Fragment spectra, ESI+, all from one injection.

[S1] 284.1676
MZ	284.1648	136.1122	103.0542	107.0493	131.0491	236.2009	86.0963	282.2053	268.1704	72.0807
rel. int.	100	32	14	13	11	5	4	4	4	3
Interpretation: Ion formula C18H22NO2+; adduct and structure open. (p = 1.00). RT 20.2 min.
Peak assignments: 72.0807 = C4H10N+; 86.0963 = C5H12N+; 103.0542 = C8H7+; 107.0493 = C7H7O+; 131.0491 = C9H7O+; 136.1122 = C9H14N+; 284.1648 = C18H22NO2+ precursor

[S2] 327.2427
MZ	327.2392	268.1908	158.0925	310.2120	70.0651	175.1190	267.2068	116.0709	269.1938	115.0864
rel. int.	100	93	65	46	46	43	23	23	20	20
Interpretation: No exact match. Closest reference: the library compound, CCCCCCCC(=O)NC(CCCNC(=N)N)C(=O)O ([M+H]+ 301.2234), shifted by +26.0157 (+C2H2). That gives C16H30N4O3 ([M+H]+). Probably C2H2 more (two carbons and a double bond); the site is not known. The link is tentative. RT 20.2 min.
Peak assignments: 70.0651 = C4H8N+; 115.0864 = C5H11N2O+; 116.0709 = C5H10NO2+; 158.0925 = C6H12N3O2+; 175.1190 = C6H15N4O2+; 267.2068 = C15H27N2O2+ loss of CH4N2O; 268.1908 = C15H26NO3+ loss of CH5N3; 310.2120 = C16H28N3O3+ loss of NH3; 327.2392 = C16H31N4O3+ precursor

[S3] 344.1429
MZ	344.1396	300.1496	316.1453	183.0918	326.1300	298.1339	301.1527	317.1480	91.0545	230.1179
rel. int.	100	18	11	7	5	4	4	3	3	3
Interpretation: C21H18N3O2+; most likely C21H17N3O2 as [M+H]+. No structure assigned. (p = 0.88). RT 20.3 min.
Peak assignments: 91.0545 = C7H7+; 183.0918 = C12H11N2+; 298.1339 = C20H16N3+ loss of CH2O2; 300.1496 = C20H18N3+ loss of CO2; 316.1453 = C20H18N3O+ loss of CO; 326.1300 = C21H16N3O+ loss of H2O; 344.1396 = C21H18N3O2+ precursor

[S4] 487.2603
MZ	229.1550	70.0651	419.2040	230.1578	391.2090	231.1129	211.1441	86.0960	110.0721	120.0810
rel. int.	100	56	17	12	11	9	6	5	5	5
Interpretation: C25H35N4O6+; most likely C25H34N4O6 as [M+H]+. No structure assigned. (p = 0.91). RT 20.4 min.
Structure candidates for C25H34N4O6 [M+H]+, most likely first: CCC(C)C(NC(=O)C1CCCN1C(=O)C(Cc1ccccc1)NC(=O)C1CCC(=O)N1)C(=O)O (in silico), p=7%; CC(C)CC(NC(=O)C1CCCN1C(=O)C(Cc1ccccc1)NC(=O)C1CCC(=O)N1)C(=O)O (in silico), p=6%; other, p=87%
Peak assignments: 70.0651 = C4H8N+; 86.0960 = C5H12N+; 110.0721 = C5H8N3+; 120.0810 = C8H10N+; 211.1441 = C11H19N2O2+; 229.1550 = C11H21N2O3+; 231.1129 = C13H15N2O2+; 419.2040 = C21H29N3O6+•

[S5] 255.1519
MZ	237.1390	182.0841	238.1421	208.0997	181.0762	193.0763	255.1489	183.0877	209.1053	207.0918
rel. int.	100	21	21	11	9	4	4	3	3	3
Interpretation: C16H19N2O+; most likely C16H18N2O as [M+H]+. No structure assigned. (p = 0.96). RT 20.4 min.
Peak assignments: 181.0762 = C12H9N2+ loss of C4H10O; 182.0841 = C12H10N2+•; 193.0763 = C13H9N2+ loss of C3H10O; 208.0997 = C14H12N2+•; 237.1390 = C16H17N2+ loss of H2O; 255.1489 = C16H19N2O+ precursor

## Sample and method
Mass spectrometer: maXis
Preparation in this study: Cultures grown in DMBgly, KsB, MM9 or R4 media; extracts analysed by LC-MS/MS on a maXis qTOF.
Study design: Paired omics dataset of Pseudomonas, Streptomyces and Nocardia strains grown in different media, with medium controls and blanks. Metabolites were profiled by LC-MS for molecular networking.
Run type: medium control
Medium: MM9
Data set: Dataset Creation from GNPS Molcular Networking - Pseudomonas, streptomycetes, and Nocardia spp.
